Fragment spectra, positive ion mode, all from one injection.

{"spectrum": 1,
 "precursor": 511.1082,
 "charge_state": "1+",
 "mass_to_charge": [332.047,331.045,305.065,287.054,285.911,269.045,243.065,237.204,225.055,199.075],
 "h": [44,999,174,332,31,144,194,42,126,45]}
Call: Formula only (level 4): C22H22O14, [M+H]+. Observed at 24 s.
Annotated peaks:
331.045 C16H11O8+ (C6H12O6 lost)
305.065 C15H13O7+
287.054 C15H11O6+
269.045 C15H9O5+
243.065 C14H11O4+
225.055 C14H9O3+
199.075 C13H11O2+

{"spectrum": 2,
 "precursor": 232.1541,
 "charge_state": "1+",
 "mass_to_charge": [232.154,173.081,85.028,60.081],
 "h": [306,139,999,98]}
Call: Composition C11H22NO4+; not identified further. Confidence 1.00. Observed at 37 s.
Annotated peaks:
232.154 precursor
173.081 C8H13O4+ (C3H9N lost)
85.028 C4H5O2+ (C7H17NO2 lost)
60.081 C3H10N+ (C8H12O4 lost)

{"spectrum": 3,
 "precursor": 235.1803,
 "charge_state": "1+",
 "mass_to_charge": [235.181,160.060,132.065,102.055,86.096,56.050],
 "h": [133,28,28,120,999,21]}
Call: Ion C14H23N2O+, likely [M+H]+ of C14H22N2O; structure open. Confidence 0.99. Observed at 137 s.
Annotated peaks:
235.181 precursor
86.096 C5H12N+ (C9H11NO lost)

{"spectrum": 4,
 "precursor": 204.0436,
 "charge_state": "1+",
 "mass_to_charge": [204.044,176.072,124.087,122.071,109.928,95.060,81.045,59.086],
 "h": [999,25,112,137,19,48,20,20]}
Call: Composition C6H10N3O3S+; not identified further. Confidence 0.99. Observed at 142 s.
Annotated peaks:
204.044 precursor
124.087 C6H10N3+ (SO3 lost)
122.071 C6H8N3+ (H2O3S lost)
95.060 C5H7N2+ (CH3NO3S lost)
81.045 C4H5N2+ (C2H5NO3S lost)

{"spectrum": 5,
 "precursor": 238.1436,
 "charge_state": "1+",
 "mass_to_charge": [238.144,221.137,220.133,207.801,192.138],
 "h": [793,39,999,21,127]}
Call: Ion C13H20NO3+, likely [M+H]+ of C13H19NO3; structure open. Confidence 0.81. Observed at 159 s.
Annotated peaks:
238.144 precursor
220.133 C13H18NO2+ (H2O lost)
192.138 C12H18NO+ (CH2O2 lost)

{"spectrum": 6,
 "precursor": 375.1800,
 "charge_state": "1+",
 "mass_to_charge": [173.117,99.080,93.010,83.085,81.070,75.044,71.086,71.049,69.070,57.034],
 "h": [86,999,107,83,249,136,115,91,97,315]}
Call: Formula C21H26O6 ([M+H]+), rings plus double bonds: 9. No structure assigned. Observed at 170 s.
Annotated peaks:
173.117 C9H17O3+
99.080 C6H11O+
83.085 C6H11+
81.070 C6H9+
75.044 C3H7O2+
71.086 C5H11+
71.049 C4H7O+
69.070 C5H9+
57.034 C3H5O+

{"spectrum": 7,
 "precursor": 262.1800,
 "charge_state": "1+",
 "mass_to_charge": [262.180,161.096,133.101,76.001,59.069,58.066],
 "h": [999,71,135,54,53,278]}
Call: Composition C16H24NO2+; not identified further. Confidence 0.99. Observed at 203 s.
Chance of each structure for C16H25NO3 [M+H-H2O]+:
Axomadol, COc1cccc(C2(O)CC(O)CCC2CN(C)C)c1 0.25
other 0.75
Annotated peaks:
262.180 precursor
161.096 C11H13O+ (C5H11NO lost)
133.101 C10H13+ (C6H11NO2 lost)
58.066 C3H8N+

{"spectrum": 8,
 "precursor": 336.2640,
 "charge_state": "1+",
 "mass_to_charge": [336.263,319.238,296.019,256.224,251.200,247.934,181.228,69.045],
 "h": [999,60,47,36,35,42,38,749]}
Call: Ion C19H34N3O2+, likely [M+H]+ of C19H33N3O2; structure open. Confidence 0.78. Observed at 224 s.
Chance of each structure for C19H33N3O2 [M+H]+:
NC(=O)CCCCCCCCCCCCCCC(=O)n1ccnc1 (in silico) 0.12
11-amino-4-(1H-pyrrol-2-ylamino)pentadec-2-enoic acid, CCCCC(N)CCCCCCC(C=CC(=O)O)Nc1ccc[nH]1 0.04
other 0.84
Annotated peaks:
336.263 precursor
319.238 C19H31N2O2+ (NH3 lost)
251.200 C16H27O2+ (C3H7N3 lost)
69.045 C3H5N2+

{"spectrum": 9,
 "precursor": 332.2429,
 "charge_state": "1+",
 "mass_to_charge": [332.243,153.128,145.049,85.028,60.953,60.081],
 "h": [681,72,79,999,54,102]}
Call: CAR 10:0;O, C17H33NO5, [M+H]+; acylcarnitine by its class-specific fragments. Observed at 234 s.
Annotated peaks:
332.243 precursor
153.128 C10H17O+ (C7H17NO4 lost)
145.049 C6H9O4+ (C11H25NO lost)
85.028 C4H5O2+
60.081 C3H10N+

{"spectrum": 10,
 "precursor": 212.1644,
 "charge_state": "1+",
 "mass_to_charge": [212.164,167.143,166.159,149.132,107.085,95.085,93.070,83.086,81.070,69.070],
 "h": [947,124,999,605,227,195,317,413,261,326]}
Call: Composition C12H22NO2+; not identified further. Confidence 1.00. Observed at 236 s.
Annotated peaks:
212.164 precursor
167.143 C11H19O+ (CH3NO lost)
166.159 C11H20N+ (CH2O2 lost)
149.132 C11H17+ (CH5NO2 lost)
107.085 C8H11+ (C4H11NO2 lost)
95.085 C7H11+ (C5H11NO2 lost)
93.070 C7H9+ (C5H13NO2 lost)
83.086 C6H11+ (C6H11NO2 lost)
81.070 C6H9+ (C6H13NO2 lost)
69.070 C5H9+ (C7H13NO2 lost)

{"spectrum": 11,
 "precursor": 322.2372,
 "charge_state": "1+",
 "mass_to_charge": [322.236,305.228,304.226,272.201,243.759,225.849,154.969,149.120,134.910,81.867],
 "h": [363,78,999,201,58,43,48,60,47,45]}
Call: Ion C19H32NO3+, likely [M+H]+ of C19H31NO3; structure open. Confidence 0.97. Observed at 262 s.
Annotated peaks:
322.236 precursor
304.226 C19H30NO2+ (H2O lost)
272.201 C18H26NO+ (CH6O2 lost)

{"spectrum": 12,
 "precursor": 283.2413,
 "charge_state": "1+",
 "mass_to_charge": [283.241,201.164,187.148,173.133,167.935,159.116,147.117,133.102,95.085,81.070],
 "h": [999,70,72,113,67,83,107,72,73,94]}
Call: Composition C21H31+; not identified further. Confidence 0.99. Observed at 266 s.
Annotated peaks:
283.241 precursor
201.164 C15H21+ (C6H10 lost)
187.148 C14H19+ (C7H12 lost)
173.133 C13H17+ (C8H14 lost)
159.116 C12H15+ (C9H16 lost)
147.117 C11H15+ (C10H16 lost)
133.102 C10H13+ (C11H18 lost)
95.085 C7H11+ (C14H20 lost)
81.070 C6H9+

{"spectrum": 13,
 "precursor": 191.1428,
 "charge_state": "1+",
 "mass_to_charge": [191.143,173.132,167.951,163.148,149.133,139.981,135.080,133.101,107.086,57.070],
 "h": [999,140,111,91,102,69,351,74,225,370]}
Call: Composition C13H19O+; not identified further. Confidence 1.00. Observed at 292 s.
Annotated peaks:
191.143 precursor
173.132 C13H17+ (H2O lost)
163.148 C12H19+ (CO lost)
149.133 C11H17+ (C2H2O lost)
135.080 C9H11O+ (C4H8 lost)
133.101 C10H13+ (C3H6O lost)
107.086 C8H11+ (C5H8O lost)
57.070 C4H9+ (C9H10O lost)

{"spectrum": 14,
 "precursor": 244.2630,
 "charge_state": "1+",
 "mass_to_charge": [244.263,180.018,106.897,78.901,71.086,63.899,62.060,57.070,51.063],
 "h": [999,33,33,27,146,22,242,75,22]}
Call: Ion C15H34NO+, likely [M+H]+ of C15H33NO; structure open. Confidence 0.95. Observed at 313 s.
Chance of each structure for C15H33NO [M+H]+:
2-(tridecan-2-ylamino)ethanol, CCCCCCCCCCCC(C)NCCO 0.15
other 0.85
Annotated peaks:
244.263 precursor
71.086 C5H11+ (C10H23NO lost)
62.060 C2H8NO+ (C13H26 lost)
57.070 C4H9+ (C11H25NO lost)

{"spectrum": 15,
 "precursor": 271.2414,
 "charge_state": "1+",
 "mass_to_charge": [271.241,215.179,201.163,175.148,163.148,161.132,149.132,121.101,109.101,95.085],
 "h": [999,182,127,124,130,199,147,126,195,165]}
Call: Composition C20H31+; not identified further. Confidence 1.00. Observed at 314 s.
Annotated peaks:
271.241 precursor
215.179 C16H23+ (C4H8 lost)
201.163 C15H21+ (C5H10 lost)
175.148 C13H19+ (C7H12 lost)
163.148 C12H19+ (C8H12 lost)
161.132 C12H17+ (C8H14 lost)
149.132 C11H17+ (C9H14 lost)
121.101 C9H13+ (C11H18 lost)
109.101 C8H13+ (C12H18 lost)
95.085 C7H11+ (C13H20 lost)

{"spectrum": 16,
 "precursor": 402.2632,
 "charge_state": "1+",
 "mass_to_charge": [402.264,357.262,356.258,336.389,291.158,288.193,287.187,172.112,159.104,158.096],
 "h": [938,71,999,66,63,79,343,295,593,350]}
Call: Ion C24H36NO4+, likely [M+H]+ of C24H35NO4; structure open. Confidence 0.95. Observed at 399 s.
Annotated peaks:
402.264 precursor
356.258 C23H34NO2+ (CH2O2 lost)
291.158 C17H23O4+ (C7H13N lost)
287.187 C18H25NO2+•
172.112 C12H14N+
159.104 C11H13N+•
158.096 C11H12N+

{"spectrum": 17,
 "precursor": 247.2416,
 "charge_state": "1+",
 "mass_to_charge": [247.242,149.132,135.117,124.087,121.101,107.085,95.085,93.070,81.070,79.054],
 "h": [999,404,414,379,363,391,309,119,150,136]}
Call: Composition C18H31+; not identified further. Confidence 1.00. Observed at 407 s.
Annotated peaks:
247.242 precursor
149.132 C11H17+ (C7H14 lost)
135.117 C10H15+ (C8H16 lost)
121.101 C9H13+ (C9H18 lost)
107.085 C8H11+ (C10H20 lost)
95.085 C7H11+ (C11H20 lost)
93.070 C7H9+ (C11H22 lost)
81.070 C6H9+ (C12H22 lost)
79.054 C6H7+ (C12H24 lost)

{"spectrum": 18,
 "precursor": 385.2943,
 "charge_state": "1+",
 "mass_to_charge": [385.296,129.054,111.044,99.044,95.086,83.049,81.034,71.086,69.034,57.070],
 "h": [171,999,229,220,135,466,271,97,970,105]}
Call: Composition C22H41O5+; not identified further. Confidence 1.00. Observed at 440 s.
Annotated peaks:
385.296 precursor
129.054 C6H9O3+
111.044 C6H7O2+
99.044 C5H7O2+
95.086 C7H11+
83.049 C5H7O+
81.034 C5H5O+
71.086 C5H11+
69.034 C4H5O+
57.070 C4H9+

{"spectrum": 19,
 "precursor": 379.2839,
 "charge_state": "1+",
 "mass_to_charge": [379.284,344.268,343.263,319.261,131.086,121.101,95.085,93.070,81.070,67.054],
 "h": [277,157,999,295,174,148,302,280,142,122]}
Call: Composition C23H39O4+; not identified further. Confidence 1.00. Observed at 495 s.
Annotated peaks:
379.284 precursor
343.263 C23H35O2+ (2 H2O lost)
131.086 C10H11+
121.101 C9H13+
95.085 C7H11+
93.070 C7H9+
81.070 C6H9+
67.054 C5H7+

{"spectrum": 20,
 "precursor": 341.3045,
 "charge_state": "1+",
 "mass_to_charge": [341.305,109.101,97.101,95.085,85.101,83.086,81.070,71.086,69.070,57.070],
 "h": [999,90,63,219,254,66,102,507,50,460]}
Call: Composition C21H41O3+; not identified further. Confidence 1.00. Observed at 508 s.
Annotated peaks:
341.305 precursor
109.101 C8H13+
97.101 C7H13+
95.085 C7H11+
85.101 C6H13+
83.086 C6H11+
81.070 C6H9+
71.086 C5H11+
69.070 C5H9+
57.070 C4H9+

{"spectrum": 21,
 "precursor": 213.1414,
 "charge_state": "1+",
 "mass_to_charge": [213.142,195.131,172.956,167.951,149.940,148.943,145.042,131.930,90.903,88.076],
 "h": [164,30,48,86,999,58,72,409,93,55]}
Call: Unknown. Observed at 521 s.

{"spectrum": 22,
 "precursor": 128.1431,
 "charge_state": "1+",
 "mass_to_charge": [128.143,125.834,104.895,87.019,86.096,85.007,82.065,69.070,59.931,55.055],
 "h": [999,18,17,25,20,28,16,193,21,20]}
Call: Ion C8H18N+, likely [M+H]+ of C8H17N; structure open. Confidence 0.95. Observed at 524 s.
Chance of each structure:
Coniine, CCCC1CCCCN1 as [M+H]+ 0.05
heptaminol, CC(N)CCCC(C)(C)O as [M+H-H2O]+ 0.04
azonane, C1CCCCNCCC1 as [M+H]+ 0.04
other 0.87
Annotated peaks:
128.143 precursor
86.096 C5H12N+ (C3H6 lost)
69.070 C5H9+ (C3H9N lost)
55.055 C4H7+ (C4H11N lost)

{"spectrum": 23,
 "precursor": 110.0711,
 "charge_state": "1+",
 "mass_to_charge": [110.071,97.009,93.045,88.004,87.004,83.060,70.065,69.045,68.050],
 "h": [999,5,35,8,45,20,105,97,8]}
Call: Composition C5H8N3+; not identified further. Confidence 1.00. Observed at 707 s.
Annotated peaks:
110.071 precursor
93.045 C5H5N2+ (NH3 lost)
83.060 C4H7N2+ (HCN lost)
70.065 C4H8N+ (CN2 lost)
69.045 C3H5N2+ (C2H3N lost)
68.050 C4H6N+ (CH2N2 lost)

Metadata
Organism or sample type: Homo sapiens
Acquired on: Q Exactive
Extract: methanol-water (4:1)
Material: blood plasma
Time: Visit2
Clinical group: healthy baseline
Sampling clock time: 8:05
Method: C18 positive mode Q Exactive
Project: ONR Primary - Human-Plasma
